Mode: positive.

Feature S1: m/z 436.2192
[436.218]=100.00 <C18H31N5NaO6+ precursor>;
[401.180]=1.41;
[365.180]=50.59 <C15H26N4NaO5+>;
[333.153]=2.42 <C14H22N4NaO4+>;
[330.145]=1.18;
[268.126]=14.99 <C10H19N3NaO4+>;
[209.089]=1.12
Assignment: C18H31N5NaO6+; most likely C18H31N5O6 as [M+Na]+. No structure assigned. Eluted at 0.9 min.
Possible structures for C18H31N5O6 [M+Na]+ (probability): 0.43 CC(N)C(=O)NC(C(=O)NCC(=O)N1CCCC1C(=O)NC(C)C(=O)O)C(C)C; 0.57 not listed

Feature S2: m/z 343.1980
[343.198]=7.94 <C15H27N4O5+ precursor>;
[286.176]=3.53;
[268.165]=14.86 <C13H22N3O3+>;
[244.129]=6.67 <C10H18N3O4+>;
[240.171]=15.43 <C12H22N3O2+>;
[215.139]=3.89;
[211.145]=2.13;
[189.123]=5.43 <C8H17N2O3+>;
[189.087]=2.04;
[187.108]=20.32 <C8H15N2O3+>;
[183.149]=4.97 <C10H19N2O+>;
[173.092]=3.51;
[155.082]=100.00;
[127.087]=97.31 <C6H11N2O+>;
[86.097]=29.22 <C5H12N+>;
[86.060]=2.66
Assignment: C15H27N4O5+; most likely C15H26N4O5 as [M+H]+. No structure assigned. Likely class: Polypeptides. Eluted at 0.9 min.
Possible structures for C15H26N4O5 [M+H]+ (probability): 0.11 CC(C)CC(NC(=O)C1CCCN1C(=O)CN)C(=O)NCC(=O)O (in silico); 0.89 not listed

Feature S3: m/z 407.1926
[407.193]=32.28 <C19H27N4O6+ precursor>;
[334.136]=2.37;
[318.148]=2.45;
[261.123]=17.93 <C14H17N2O3+>;
[260.124]=100.00 <C10H18N3O5+>;
[242.114]=2.27;
[233.128]=22.11 <C13H17N2O2+>;
[189.088]=2.24;
[171.077]=36.08 <C7H11N2O3+>;
[147.077]=13.81 <C5H11N2O3+>;
[143.081]=14.73 <C6H11N2O2+>;
[120.081]=42.04 <C8H10N+>;
[114.055]=2.96;
[90.055]=2.11;
[86.060]=85.06 <C4H8NO+>
Assignment: C19H27N4O6+; most likely C19H26N4O6 as [M+H]+. No structure assigned. Likely class: Carboxylic acids and derivatives. Eluted at 0.9 min.
Possible structures for C19H26N4O6 [M+H]+ (probability): 0.20 CC(NC(=O)CNC(=O)C1CC(O)CN1C(=O)C(N)Cc1ccccc1)C(=O)O (in silico); 0.80 not listed

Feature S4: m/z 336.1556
[336.154]=11.41 <C16H22N3O5+ precursor>;
[272.161]=2.48;
[261.124]=5.88 <C14H17N2O3+>;
[233.129]=5.90 <C13H17N2O2+>;
[205.097]=4.08 <C11H13N2O2+>;
[205.065]=2.87;
[189.087]=84.03 <C7H13N2O4+>;
[177.102]=39.67 <C10H13N2O+>;
[132.066]=100.00 <C5H10NO3+>;
[120.081]=68.60 <C8H10N+>;
[114.055]=2.08;
[86.097]=4.03 <C5H12N+>;
[86.060]=50.68 <C4H8NO+>
Assignment: C16H22N3O5+; most likely C16H21N3O5 as [M+H]+. No structure assigned. Likely class: Carboxylic acids and derivatives. Eluted at 0.9 min.
Possible structures for C16H21N3O5 [M+H]+ (probability): 0.21 NC(Cc1ccccc1)C(=O)NCC(=O)N1CC(O)CC1C(=O)O (in silico); 0.79 not listed

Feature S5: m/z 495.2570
[495.256]=53.81 <C22H35N6O7+ precursor>;
[477.242]=3.22;
[438.236]=10.10 <C20H32N5O6+>;
[406.206]=2.28;
[367.198]=2.86;
[341.182]=31.08 <C15H25N4O5+>;
[309.155]=23.10 <C14H21N4O4+>;
[281.162]=2.29;
[252.134]=11.56 <C12H18N3O3+>;
[244.129]=9.06 <C10H18N3O4+>;
[234.124]=11.16 <C12H16N3O2+>;
[212.103]=8.35 <C9H14N3O3+>;
[187.108]=51.46 <C8H15N2O3+>;
[155.082]=81.98;
[127.087]=100.00 <C6H11N2O+>
Assignment: C22H35N6O7+; most likely C22H34N6O7 as [M+H]+. No structure assigned. Likely class: Polypeptides. Eluted at 0.9 min.
Possible structures for C22H34N6O7 [M+H]+ (probability): 0.20 CC(NC(=O)C1CCCN1C(=O)CNC(=O)C1CCCN1C(=O)C1CCCN1C(=O)CN)C(=O)O (in silico); 0.80 not listed

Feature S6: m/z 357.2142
[357.214]=4.08 <C16H29N4O5+ precursor>;
[244.129]=29.10 <C10H18N3O4+>;
[189.123]=3.17;
[187.108]=100.00 <C8H15N2O3+>;
[171.113]=2.75;
[155.082]=23.22;
[143.118]=3.69;
[127.087]=21.73 <C6H11N2O+>;
[118.086]=9.43 <C5H12NO2+>;
[86.097]=14.04 <C5H12N+>
Assignment: C16H29N4O5+; most likely C16H28N4O5 as [M+H]+. No structure assigned. Likely class: Polypeptides. Eluted at 1.0 min.
Possible structures for C16H28N4O5 [M+H]+ (probability): 0.09 CC(C)CC(N)C(=O)NCC(=O)N1CCCC1C(=O)NC(C)C(=O)O (in silico); 0.08 CCC(C)C(N)C(=O)NCC(=O)N1CCCC1C(=O)NC(C)C(=O)O (in silico); 0.83 not listed

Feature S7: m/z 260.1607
[260.160]=4.07 <C11H22N3O4+ precursor>;
[215.139]=5.72 <C10H19N2O3+>;
[189.124]=82.57 <C8H17N2O3+>;
[171.113]=7.09 <C8H15N2O2+>;
[143.118]=52.73 <C7H15N2O+>;
[132.102]=100.00 <C6H14NO2+>;
[129.066]=37.35 <C5H9N2O2+>;
[101.071]=25.85 <C4H9N2O+>;
[86.097]=96.24 <C5H12N+>
Assignment: C11H22N3O4+; most likely C11H21N3O4 as [M+H]+. No structure assigned. Likely class: Polypeptides. Eluted at 1.0 min.
Possible structures for C11H21N3O4 [M+H]+ (probability): 0.45 Ala-Gly-Leu, CC(C)CC(NC(=O)CNC(=O)C(C)N)C(=O)O; 0.07 Ala-Gly-Ile, CCC(C)C(NC(=O)CNC(=O)C(C)N)C(=O)O; 0.48 not listed

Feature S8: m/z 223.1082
[223.108]=2.95 <C11H15N2O3+ precursor>;
[177.102]=21.50 <C10H13N2O+>;
[166.086]=58.01 <C9H12NO2+ from *NC(Cc1ccccc1)C(=O)O>;
[149.060]=2.16 <C9H9O2+ from *C(Cc1ccccc1)C(=O)O>;
[120.081]=100.00 <C8H10N+ phenylalanine immonium>
Assignment: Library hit: Glycyl-L-phenylalanine; C11H14N2O3; [M+H]+; NCC(=O)NC(Cc1ccccc1)C(=O)O. Class: Carboxylic acids and derivatives. Eluted at 1.0 min.

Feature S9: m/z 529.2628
[529.265]=4.52 <C22H37N6O9+ precursor>;
[511.253]=2.08;
[373.172]=2.67;
[343.198]=11.44 <C15H27N4O5+>;
[343.161]=3.24;
[315.166]=2.02;
[286.140]=2.33;
[268.129]=2.75;
[244.129]=41.33 <C10H18N3O4+>;
[244.094]=3.18;
[227.103]=4.69 <C10H15N2O4+>;
[226.118]=2.82;
[187.108]=100.00 <C8H15N2O3+>;
[187.072]=16.41;
[159.077]=11.49 <C6H11N2O3+>;
[155.082]=31.08;
[141.066]=6.71 <C6H9N2O2+>;
[127.087]=30.22 <C6H11N2O+>;
[102.055]=2.76
Assignment: C22H37N6O9+; most likely C22H36N6O9 as [M+H]+. No structure assigned. Likely class: Polypeptides. Eluted at 1.0 min.
Possible structures for C22H36N6O9 [M+H]+ (probability): 0.14 CC(NC(=O)C1CCCN1C(=O)CNC(=O)C(NC(=O)C(CCC(=O)O)NC(=O)CN)C(C)C)C(=O)O (in silico); 0.86 not listed

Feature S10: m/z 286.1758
[286.176]=11.78 <C13H24N3O4+ precursor>;
[269.150]=4.08 <C13H21N2O4+>;
[240.171]=2.47;
[240.135]=2.48;
[229.155]=22.92 <C11H21N2O3+>;
[173.092]=5.45 <C7H13N2O3+>;
[155.082]=58.45;
[132.102]=2.20;
[128.071]=2.72;
[127.087]=100.00 <C6H11N2O+>;
[118.086]=4.72 <C5H12NO2+>;
[86.097]=9.50 <C5H12N+>
Assignment: C13H24N3O4+; most likely C13H23N3O4 as [M+H]+. No structure assigned. Likely class: Polypeptides. Eluted at 1.0 min.
Possible structures for C13H23N3O4 [M+H]+ (probability): 0.23 Gly-Pro-Leu, CC(C)CC(NC(=O)C1CCCN1C(=O)CN)C(=O)O; 0.19 Gly-Pro-Ile, CCC(C)C(NC(=O)C1CCCN1C(=O)CN)C(=O)O; 0.58 not listed

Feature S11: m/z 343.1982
[343.199]=7.53 <C15H27N4O5+ precursor>;
[286.176]=3.59;
[268.165]=11.75 <C13H22N3O3+>;
[240.171]=13.46 <C12H22N3O2+>;
[189.123]=4.54 <C8H17N2O3+>;
[189.087]=2.76;
[187.108]=11.97 <C8H15N2O3+>;
[183.149]=4.58 <C10H19N2O+>;
[155.082]=100.00;
[127.087]=99.51 <C6H11N2O+>;
[86.097]=30.88 <C5H12N+>
Assignment: C15H27N4O5+; most likely C15H26N4O5 as [M+H]+. No structure assigned. Likely class: Polypeptides. Eluted at 1.0 min.
Possible structures for C15H26N4O5 [M+H]+ (probability): 0.11 CC(C)CC(NC(=O)C1CCCN1C(=O)CN)C(=O)NCC(=O)O (in silico); 0.89 not listed

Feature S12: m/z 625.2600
[625.263]=81.20 <C29H32F3N10O3+ precursor>;
[607.252]=8.23 <C29H30F3N10O2+>;
[561.265]=100.00;
[531.250]=5.53;
[517.277]=13.10;
[487.266]=2.67;
[478.228]=19.81;
[477.240]=5.44;
[460.220]=2.70;
[448.214]=2.74;
[432.223]=13.81;
[430.243]=2.64;
[381.174]=6.97 <C18H23F2N4O3+>;
[363.166]=2.83;
[331.174]=6.02;
[319.176]=2.11;
[278.147]=6.39;
[181.095]=8.50
Assignment: Formula only (level 4): C29H31F3N10O3, [M+H]+. Eluted at 1.0 min.

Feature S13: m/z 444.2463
[444.244]=15.30 <C19H34N5O7+ precursor>;
[426.236]=5.90 <C19H32N5O6+>;
[383.192]=15.10 <C17H27N4O6+>;
[260.124]=100.00 <C10H18N3O5+>;
[244.130]=2.78;
[243.097]=2.28;
[242.151]=4.24 <C11H20N3O3+>;
[242.114]=47.07 <C10H16N3O4+>;
[225.087]=2.18;
[203.103]=82.23 <C8H15N2O4+>;
[185.129]=13.87 <C9H17N2O2+>;
[185.093]=5.81 <C8H13N2O3+>;
[181.097]=9.35 <C9H13N2O2+>;
[173.056]=7.53 <C6H9N2O4+>;
[157.134]=40.43 <C8H17N2O+>;
[155.082]=80.71;
[127.087]=87.16 <C6H11N2O+>;
[106.050]=2.62;
[86.097]=38.70 <C5H12N+>;
[86.060]=2.83
Assignment: C19H34N5O7+; most likely C19H33N5O7 as [M+H]+. No structure assigned. Likely class: Polypeptides. Eluted at 1.0 min.

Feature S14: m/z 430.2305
[430.229]=6.74 <C18H32N5O7+ precursor>;
[268.166]=3.40;
[260.124]=100.00 <C10H18N3O5+>;
[244.129]=4.43 <C10H18N3O4+>;
[242.113]=3.61;
[189.087]=95.41 <C7H13N2O4+>;
[187.108]=3.69;
[171.077]=31.79 <C7H11N2O3+>;
[155.082]=17.85;
[147.076]=5.85 <C5H11N2O3+>;
[143.118]=10.30 <C7H15N2O+>;
[143.082]=17.31 <C6H11N2O2+>;
[127.087]=18.77 <C6H11N2O+>;
[86.097]=43.16 <C5H12N+>;
[86.060]=87.70 <C4H8NO+>
Assignment: C18H32N5O7+; most likely C18H31N5O7 as [M+H]+. No structure assigned. Likely class: Carboxylic acids and derivatives. Eluted at 1.1 min.
Possible structures for C18H31N5O7 [M+H]+ (probability): 0.08 CC(C)CC(NC(=O)CN)C(=O)N1CC(O)CC1C(=O)NCC(=O)NC(C)C(=O)O (in silico); 0.03 CCC(C)C(NC(=O)CN)C(=O)N1CC(O)CC1C(=O)NCC(=O)NC(C)C(=O)O (in silico); 0.89 not listed

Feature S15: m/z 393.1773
[189.087]=100.00 <C7H13N2O4+>;
[177.102]=13.33 <C10H13N2O+>;
[120.081]=17.58 <C8H10N+>;
[86.060]=39.82 <C4H8NO+>
Assignment: C18H25N4O6+; most likely C18H24N4O6 as [M+H]+. No structure assigned. Likely class: Carboxylic acids and derivatives. Eluted at 1.1 min.
Possible structures for C18H24N4O6 [M+H]+ (probability): 0.19 NC(Cc1ccccc1)C(=O)NCC(=O)N1CC(O)CC1C(=O)NCC(=O)O (in silico); 0.03 NCC(=O)NC(Cc1ccccc1)C(=O)N1CC(O)CC1C(=O)NCC(=O)O (in silico); 0.78 not listed

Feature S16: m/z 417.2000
[286.139]=7.27 <C12H20N3O5+>;
[263.106]=2.32;
[258.145]=13.76 <C11H20N3O4+>;
[245.150]=2.26;
[241.119]=5.92 <C11H17N2O4+>;
[173.056]=8.87 <C6H9N2O4+>;
[145.061]=4.43 <C5H9N2O3+>;
[132.066]=61.62 <C5H10NO3+>;
[86.097]=100.00 <C5H12N+>;
[86.060]=10.93 <C4H8NO+>
Assignment: C17H29N4O8+; most likely C17H28N4O8 as [M+H]+. No structure assigned. Likely class: Carboxylic acids and derivatives. Eluted at 1.1 min.
Possible structures for C17H28N4O8 [M+H]+ (probability): 0.15 CCC(C)C(NC(=O)C(CC(=O)O)NC(=O)CN)C(=O)N1CC(O)CC1C(=O)O (in silico); 0.04 CC(C)CC(NC(=O)C(CC(=O)O)NC(=O)CN)C(=O)N1CC(O)CC1C(=O)O (in silico); 0.81 not listed

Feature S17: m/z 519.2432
[501.232]=7.32 <C20H33N6O9+>;
[448.219]=4.09;
[373.172]=16.58 <C15H25N4O7+>;
[286.140]=3.96;
[262.104]=18.99 <C9H16N3O6+>;
[258.146]=10.39 <C11H20N3O4+>;
[244.092]=12.84 <C9H14N3O5+>;
[242.077]=2.10;
[229.119]=6.90;
[226.084]=3.50;
[213.123]=5.42 <C10H17N2O3+>;
[198.088]=8.73 <C8H12N3O3+>;
[173.056]=17.04 <C6H9N2O4+>;
[171.113]=2.32;
[147.076]=7.80 <C5H11N2O3+>;
[145.061]=16.08 <C5H9N2O3+>;
[143.118]=8.72 <C7H15N2O+>;
[127.050]=5.47 <C5H7N2O2+>;
[117.066]=4.12 <C4H9N2O2+>;
[90.055]=2.42;
[86.097]=100.00 <C5H12N+>
Assignment: C20H35N6O10+; most likely C20H34N6O10 as [M+H]+. No structure assigned. Likely class: Polypeptides. Eluted at 1.1 min.

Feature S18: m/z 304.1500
[287.149]=2.91;
[258.145]=3.64;
[245.129]=15.28;
[240.135]=36.40 <C11H18N3O3+>;
[217.133]=5.09;
[189.123]=19.56 <C8H17N2O3+>;
[173.056]=31.08 <C6H9N2O4+>;
[171.113]=3.82;
[145.097]=3.86;
[145.061]=40.31 <C5H9N2O3+>;
[143.118]=26.86 <C7H15N2O+>;
[132.102]=63.53 <C6H14NO2+>;
[128.034]=3.00;
[127.050]=28.52 <C5H7N2O2+>;
[117.066]=4.21 <C4H9N2O2+>;
[100.039]=5.04 <C4H6NO2+>;
[99.055]=5.32 <C4H7N2O+>;
[88.039]=4.97 <C3H6NO2+>;
[86.097]=100.00 <C5H12N+>;
[85.040]=4.20 <C3H5N2O+>;
[84.045]=4.85 <C4H6NO+>
Assignment: C12H22N3O6+; most likely C12H21N3O6 as [M+H]+. No structure assigned. Likely class: Polypeptides. Eluted at 1.1 min.
Possible structures for C12H21N3O6 [M+H]+ (probability): 0.17 Asp-Gly-Leu, CC(C)CC(NC(=O)CNC(=O)C(N)CC(=O)O)C(=O)O; 0.09 Asp-Gly-Ile, CCC(C)C(NC(=O)CNC(=O)C(N)CC(=O)O)C(=O)O; 0.74 not listed

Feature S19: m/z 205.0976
[188.071]=100.00 <C11H10NO2+>;
[170.060]=4.22 <C11H8NO+>;
[159.092]=7.86 <C10H11N2+>;
[146.060]=73.58 <C9H8NO+>;
[144.081]=12.56 <C10H10N+>;
[132.081]=4.29 <C9H10N+>;
[120.081]=4.73;
[118.065]=9.25 <C8H8N+>
Assignment: Tryptophan, C11H12N2O2, [M+H]+, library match (level 2). SMILES NC(Cc1c[nH]c2ccccc12)C(=O)O The isomer O=C(O)CNCc1c[nH]c2ccccc12 fits about as well. (Organoheterocyclic compounds / Indoles and derivatives). Eluted at 1.1 min.

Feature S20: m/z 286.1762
[286.176]=10.58 <C13H24N3O4+ precursor>;
[269.150]=4.88 <C13H21N2O4+>;
[240.170]=2.57;
[229.155]=22.19 <C11H21N2O3+>;
[155.082]=57.18;
[132.102]=2.25;
[128.071]=2.95;
[127.087]=100.00 <C6H11N2O+>;
[86.097]=7.60 <C5H12N+>
Assignment: C13H24N3O4+; most likely C13H23N3O4 as [M+H]+. No structure assigned. Likely class: Polypeptides. Eluted at 1.1 min.
Possible structures for C13H23N3O4 [M+H]+ (probability): 0.23 Gly-Pro-Leu, CC(C)CC(NC(=O)C1CCCN1C(=O)CN)C(=O)O; 0.19 Gly-Pro-Ile, CCC(C)C(NC(=O)C1CCCN1C(=O)CN)C(=O)O; 0.58 not listed

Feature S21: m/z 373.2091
[245.150]=4.99 <C11H21N2O4+>;
[242.150]=9.81 <C11H20N3O3+>;
[197.129]=4.66 <C10H17N2O2+>;
[132.066]=93.99 <C5H10NO3+>;
[129.066]=4.41 <C5H9N2O2+>;
[86.097]=100.00 <C5H12N+>;
[86.060]=14.28 <C4H8NO+>
Assignment: C16H29N4O6+; most likely C16H28N4O6 as [M+H]+. No structure assigned. Likely class: Polypeptides. Eluted at 1.1 min.
Possible structures for C16H28N4O6 [M+H]+ (probability): 0.18 CC(C)CC(NC(=O)CNC(=O)C(C)N)C(=O)N1CC(O)CC1C(=O)O (in silico); 0.82 not listed

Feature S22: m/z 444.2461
[444.242]=20.65 <C19H34N5O7+ precursor>;
[426.236]=10.24 <C19H32N5O6+>;
[383.194]=11.95;
[331.161]=3.04;
[260.124]=100.00 <C10H18N3O5+>;
[244.128]=2.33;
[242.150]=3.18;
[242.114]=43.82 <C10H16N3O4+>;
[225.086]=3.15;
[203.103]=88.33 <C8H15N2O4+>;
[187.108]=2.79;
[185.129]=12.28 <C9H17N2O2+>;
[185.092]=4.16 <C8H13N2O3+>;
[181.097]=11.02 <C9H13N2O2+>;
[173.056]=12.38 <C6H9N2O4+>;
[171.077]=8.80 <C7H11N2O3+>;
[157.134]=44.17 <C8H17N2O+>;
[155.082]=83.50;
[127.087]=88.04 <C6H11N2O+>;
[86.097]=43.97 <C5H12N+>;
[86.060]=2.44
Assignment: C19H34N5O7+; most likely C19H33N5O7 as [M+H]+. No structure assigned. Likely class: Polypeptides. Eluted at 1.1 min.

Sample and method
Source: Pseudomonas sp. 1606
Instrument: Q Exactive
Study design: Interaction between Pseudomonas sp. 1606 and Bacillus velezensis FZB42 grown on solid KB medium. Monocultures, co-cultures with FZB42 and mutants, and interaction areas were sampled at 24 h and 48 h.
Preparation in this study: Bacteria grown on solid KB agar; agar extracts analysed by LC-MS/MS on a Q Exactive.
Sample metadata: time: 24 h
Study: Pseud Bac interaction
